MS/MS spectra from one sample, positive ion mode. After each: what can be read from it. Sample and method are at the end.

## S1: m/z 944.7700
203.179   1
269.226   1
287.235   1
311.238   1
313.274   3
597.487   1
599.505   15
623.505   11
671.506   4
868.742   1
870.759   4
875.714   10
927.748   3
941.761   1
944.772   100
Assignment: Ion formula C61H102NO6+; adduct and structure open. Likely class: Glycerolipids. Eluted at 10.0 min.
Fragment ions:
944.772 = C61H102NO6+ (precursor)
927.748 = C61H99O6+ (NH3 lost)
875.714 = C57H95O6+ (C4H7N lost)
868.742 = C55H98NO6+ (C6H4 lost)
671.506 = C45H67O4+
623.505 = C41H67O4+
599.505 = C39H67O4+
597.487 = C39H65O4+
313.274 = C19H37O3+
311.238 = C22H31O+
287.235 = C20H31O+
269.226 = C20H29+
203.179 = C15H23+

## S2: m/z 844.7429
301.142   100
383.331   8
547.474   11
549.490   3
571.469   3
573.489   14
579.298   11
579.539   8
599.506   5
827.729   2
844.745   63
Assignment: Ion C53H98NO6+, likely [M+NH4]+ of C53H94O6; structure open. Likely class: Glycerolipids. Eluted at 9.9 min.
Fragment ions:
844.745 = C53H98NO6+ (precursor)
599.506 = C39H67O4+
573.489 = C37H65O4+
547.474 = C35H63O4+
383.331 = C27H43O+
301.142 = C18H21O4+

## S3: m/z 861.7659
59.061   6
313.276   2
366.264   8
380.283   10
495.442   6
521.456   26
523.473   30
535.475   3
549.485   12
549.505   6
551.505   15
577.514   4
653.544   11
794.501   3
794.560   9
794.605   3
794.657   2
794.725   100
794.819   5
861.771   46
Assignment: Ion formula C53H101N2O6+; adduct and structure open. This ion alone may not settle the call. Eluted at 10.1 min.
Fragment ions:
861.771 = C53H101N2O6+ (precursor)
794.725 = C49H96NO6+ (C4H5N lost)
653.544 = C38H73N2O6+
577.514 = C32H69N2O6+
551.505 = C35H67O4+
523.473 = C33H63O4+
495.442 = C31H59O4+
380.283 = C25H36N2O+•
366.264 = C21H36NO4+
59.061 = C2H7N2+

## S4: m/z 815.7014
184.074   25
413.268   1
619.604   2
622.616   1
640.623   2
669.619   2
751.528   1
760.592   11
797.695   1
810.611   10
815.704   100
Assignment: [M+H]+ of SM 42:1;O2, C47H95N2O6P (rule-based lipid annotation). Sum composition; the individual chains are not resolved. Eluted at 8.2 min.
Fragment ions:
815.704 = C47H96N2O6P+ (precursor)
184.074 = C5H15NO4P+

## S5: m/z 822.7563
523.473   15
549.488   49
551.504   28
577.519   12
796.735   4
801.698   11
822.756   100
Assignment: triacylglycerol; TG 48:1; C51H96O6; [M+NH4]+. Eluted at 10.3 min.
Fragment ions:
822.756 = C51H100NO6+ (precursor)
796.735 = C49H98NO6+ (C2H2 lost)
577.519 = C37H69O4+
551.504 = C35H67O4+
549.488 = C35H65O4+
523.473 = C33H63O4+

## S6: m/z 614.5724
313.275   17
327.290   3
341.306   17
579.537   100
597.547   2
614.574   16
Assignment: Best ion formula, uncertain: C37H76NO5+. Eluted at 8.4 min.
Fragment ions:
614.574 = C37H76NO5+ (precursor)
579.537 = C37H71O4+ (H2O + NH3 lost)
341.306 = C21H41O3+
313.275 = C19H37O3+

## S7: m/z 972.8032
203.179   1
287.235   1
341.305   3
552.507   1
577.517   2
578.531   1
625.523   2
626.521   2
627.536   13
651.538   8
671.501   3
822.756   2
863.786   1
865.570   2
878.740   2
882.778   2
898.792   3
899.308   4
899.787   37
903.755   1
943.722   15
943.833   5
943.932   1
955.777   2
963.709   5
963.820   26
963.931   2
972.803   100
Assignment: Ion formula C63H106NO6+; adduct and structure open. Likely class: Glycerolipids. Eluted at 10.3 min.
Fragment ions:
972.803 = C63H106NO6+ (precursor)
955.777 = C63H103O6+ (NH3 lost)
899.787 = C61H103O4+ (C2H3NO2 lost)
878.740 = C60H96NO3+ (C3H10O3 lost)
822.756 = C51H100NO6+
671.501 = C45H67O4+
627.536 = C41H71O4+
577.517 = C37H69O4+
341.305 = C21H41O3+

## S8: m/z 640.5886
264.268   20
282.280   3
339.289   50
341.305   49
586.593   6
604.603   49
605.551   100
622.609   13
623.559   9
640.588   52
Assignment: Ion formula C39H78NO5+; adduct and structure open. Likely class: Glycerolipids. Eluted at 8.4 min.
Fragment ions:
640.588 = C39H78NO5+ (precursor)
623.559 = C39H75O5+ (NH3 lost)
605.551 = C39H73O4+ (H2O + NH3 lost)
341.305 = C21H41O3+
339.289 = C21H39O3+
264.268 = C18H34N+

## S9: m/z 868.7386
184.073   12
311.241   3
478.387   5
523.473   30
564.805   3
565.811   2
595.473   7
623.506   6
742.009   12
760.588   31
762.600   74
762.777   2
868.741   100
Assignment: Level 3: TG 52:6 | C55H94O6 | [M+NH4]+. Eluted at 10.0 min.
Fragment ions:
868.741 = C55H98NO6+ (precursor)
623.506 = C41H67O4+
595.473 = C39H63O4+
523.473 = C33H63O4+
478.387 = C29H52NO4+

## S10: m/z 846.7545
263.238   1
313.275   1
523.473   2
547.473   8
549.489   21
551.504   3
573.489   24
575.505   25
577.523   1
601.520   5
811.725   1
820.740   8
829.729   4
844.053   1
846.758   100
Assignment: Ion formula C53H100NO6+; adduct and structure open. Likely class: Glycerolipids. Eluted at 10.1 min.
Fragment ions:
846.758 = C53H100NO6+ (precursor)
829.729 = C53H97O6+ (NH3 lost)
820.740 = C51H98NO6+ (C2H2 lost)
601.520 = C39H69O4+
577.523 = C37H69O4+
575.505 = C37H67O4+
573.489 = C37H65O4+
551.504 = C35H67O4+
549.489 = C35H65O4+
547.473 = C35H63O4+
523.473 = C33H63O4+

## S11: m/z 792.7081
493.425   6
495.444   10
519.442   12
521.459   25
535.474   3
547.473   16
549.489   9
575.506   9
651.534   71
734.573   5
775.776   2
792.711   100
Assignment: triacylglycerol; TG 46:2; C49H90O6; [M+NH4]+. Eluted at 9.8 min.
Fragment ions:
792.711 = C49H94NO6+ (precursor)
575.506 = C37H67O4+
549.489 = C35H65O4+
547.473 = C35H63O4+
521.459 = C33H61O4+
519.442 = C33H59O4+
495.444 = C31H59O4+
493.425 = C31H57O4+

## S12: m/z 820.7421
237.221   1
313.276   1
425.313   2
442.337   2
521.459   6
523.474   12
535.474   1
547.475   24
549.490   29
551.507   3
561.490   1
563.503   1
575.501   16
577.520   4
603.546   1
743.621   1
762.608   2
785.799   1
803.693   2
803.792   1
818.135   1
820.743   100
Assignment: triacylglycerol; TG 48:2; C51H94O6; [M+NH4]+. Only the total of carbons and double bonds is known. Eluted at 10.1 min.
Fragment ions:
820.743 = C51H98NO6+ (precursor)
577.520 = C37H69O4+
575.501 = C37H67O4+
551.507 = C35H67O4+
549.490 = C35H65O4+
547.475 = C35H63O4+
523.474 = C33H63O4+
521.459 = C33H61O4+
313.276 = C19H37O3+

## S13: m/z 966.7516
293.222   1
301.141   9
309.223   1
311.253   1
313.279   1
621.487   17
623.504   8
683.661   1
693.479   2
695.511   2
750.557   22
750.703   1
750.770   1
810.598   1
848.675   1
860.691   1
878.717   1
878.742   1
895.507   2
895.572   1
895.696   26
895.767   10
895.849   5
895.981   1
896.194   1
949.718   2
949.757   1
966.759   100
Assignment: Level 3: TG 60:13 | C63H96O6 | [M+NH4]+. Eluted at 9.8 min.
Fragment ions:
966.759 = C63H100NO6+ (precursor)
895.696 = C63H91O3+ (H9NO3 lost)
750.557 = C51H74O4+•
623.504 = C41H67O4+
621.487 = C41H65O4+

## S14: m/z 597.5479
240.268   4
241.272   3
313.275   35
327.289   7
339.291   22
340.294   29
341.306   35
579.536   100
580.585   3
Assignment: Ion C37H73O5+, likely [M+H]+ of C37H72O5; structure open. Likely class: Glycerolipids. Eluted at 8.3 min.
Fragment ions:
579.536 = C37H71O4+ (H2O lost)
341.306 = C21H41O3+
339.291 = C21H39O3+
327.289 = C20H39O3+
313.275 = C19H37O3+

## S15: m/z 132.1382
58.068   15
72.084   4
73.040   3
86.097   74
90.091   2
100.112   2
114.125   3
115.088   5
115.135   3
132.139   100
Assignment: Ion C7H18NO+, likely [M+H]+ of C7H17NO; structure open. Likely class: Organonitrogen compounds. Eluted at 8.9 min.
Fragment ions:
132.139 = C7H18NO+ (precursor)
86.097 = C5H12N+ (C2H6O lost)

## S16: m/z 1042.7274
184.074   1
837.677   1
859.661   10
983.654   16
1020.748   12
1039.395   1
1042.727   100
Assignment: Lipid PC 54:11 (C62H102NO8P, [M+Na]+); chains and positions are not fixed. Eluted at 8.2 min.
Fragment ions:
1042.727 = C62H102NNaO8P+ (precursor)
983.654 = C59H93NaO8P+ (C3H9N lost)

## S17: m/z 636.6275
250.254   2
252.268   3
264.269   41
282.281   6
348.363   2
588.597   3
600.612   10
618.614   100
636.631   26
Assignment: Fragments are those of a ceramide. Mass fits Cer 18:1;O2/23:0, C41H81NO3, as [M+H]+. Eluted at 8.6 min.
Fragment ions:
636.631 = C41H82NO3+ (precursor)
600.612 = C41H78NO+ (2 H2O lost)
282.281 = C18H36NO+
264.269 = C18H34N+

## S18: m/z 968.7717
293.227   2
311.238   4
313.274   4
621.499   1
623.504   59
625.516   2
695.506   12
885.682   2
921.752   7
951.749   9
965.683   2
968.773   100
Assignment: Lipid: TG 60:12 (C63H98O6, [M+NH4]+). Sum composition; the individual chains are not resolved. Eluted at 9.9 min.
Fragment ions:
968.773 = C63H102NO6+ (precursor)
951.749 = C63H99O6+ (NH3 lost)
921.752 = C62H99NO4+•
695.506 = C47H67O4+
623.504 = C41H67O4+
313.274 = C19H37O3+
311.238 = C22H31O+

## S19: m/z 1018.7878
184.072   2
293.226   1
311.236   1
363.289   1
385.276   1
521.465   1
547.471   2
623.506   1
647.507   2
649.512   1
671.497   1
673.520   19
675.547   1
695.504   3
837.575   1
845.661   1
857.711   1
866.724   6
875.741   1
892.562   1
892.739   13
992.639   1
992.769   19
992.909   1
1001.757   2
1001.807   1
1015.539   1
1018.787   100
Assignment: Ion formula C67H104NO6+; adduct and structure open. Likely class: Glycerolipids. Eluted at 9.8 min.
Fragment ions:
1018.787 = C67H104NO6+ (precursor)
1001.757 = C67H101O6+ (NH3 lost)
992.769 = C65H102NO6+ (C2H2 lost)
695.504 = C47H67O4+
673.520 = C45H69O4+
311.236 = C22H31O+

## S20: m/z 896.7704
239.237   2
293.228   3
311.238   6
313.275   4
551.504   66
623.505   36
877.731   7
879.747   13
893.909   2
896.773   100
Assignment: Lipid: TG 54:6 (C57H98O6, [M+NH4]+). Only the total of carbons and double bonds is known. Eluted at 10.2 min.
Fragment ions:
896.773 = C57H102NO6+ (precursor)
879.747 = C57H99O6+ (NH3 lost)
623.505 = C41H67O4+
551.504 = C35H67O4+
313.275 = C19H37O3+
311.238 = C22H31O+
293.228 = C22H29+

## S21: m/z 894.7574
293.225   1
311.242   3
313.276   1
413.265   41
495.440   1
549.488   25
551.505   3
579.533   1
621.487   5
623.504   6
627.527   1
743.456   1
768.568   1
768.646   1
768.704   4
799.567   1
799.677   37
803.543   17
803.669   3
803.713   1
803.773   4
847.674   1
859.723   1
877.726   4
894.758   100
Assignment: Lipid: TG 54:7 (C57H96O6, [M+NH4]+). Eluted at 10.1 min.
Fragment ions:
894.758 = C57H100NO6+ (precursor)
877.726 = C57H97O6+ (NH3 lost)
799.677 = C51H91O6+ (C6H9N lost)
623.504 = C41H67O4+
621.487 = C41H65O4+
551.505 = C35H67O4+
549.488 = C35H65O4+

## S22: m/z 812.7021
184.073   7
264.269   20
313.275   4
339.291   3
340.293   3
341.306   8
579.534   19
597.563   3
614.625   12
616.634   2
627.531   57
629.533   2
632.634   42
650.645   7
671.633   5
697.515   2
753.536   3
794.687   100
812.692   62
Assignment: Ion C48H94NO8+, likely [M+H]+ of C48H93NO8; structure open. Likely class: Sphingolipids. Eluted at 8.4 min.
Fragment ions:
812.692 = C48H94NO8+ (precursor)
794.687 = C48H92NO7+ (H2O lost)
671.633 = C45H83O3+
650.645 = C42H84NO3+
632.634 = C42H82NO2+
614.625 = C42H80NO+
579.534 = C37H71O4+
341.306 = C21H41O3+
264.269 = C18H34N+

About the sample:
Organism: Mus musculus
Sample: genotype: Abca1/Abcg1 double knockout, rod specific; material: retinal tissue; time: 1 year old
Project: Metabolomics Workbench ST000682 - GNPS - Retinal tissue knockout to study efflux of cholesterol (AGCA1/G1 double KO - TY and LysM cre) - part II
Tags: Metabolomics Workbench, ST000682, MS analysis
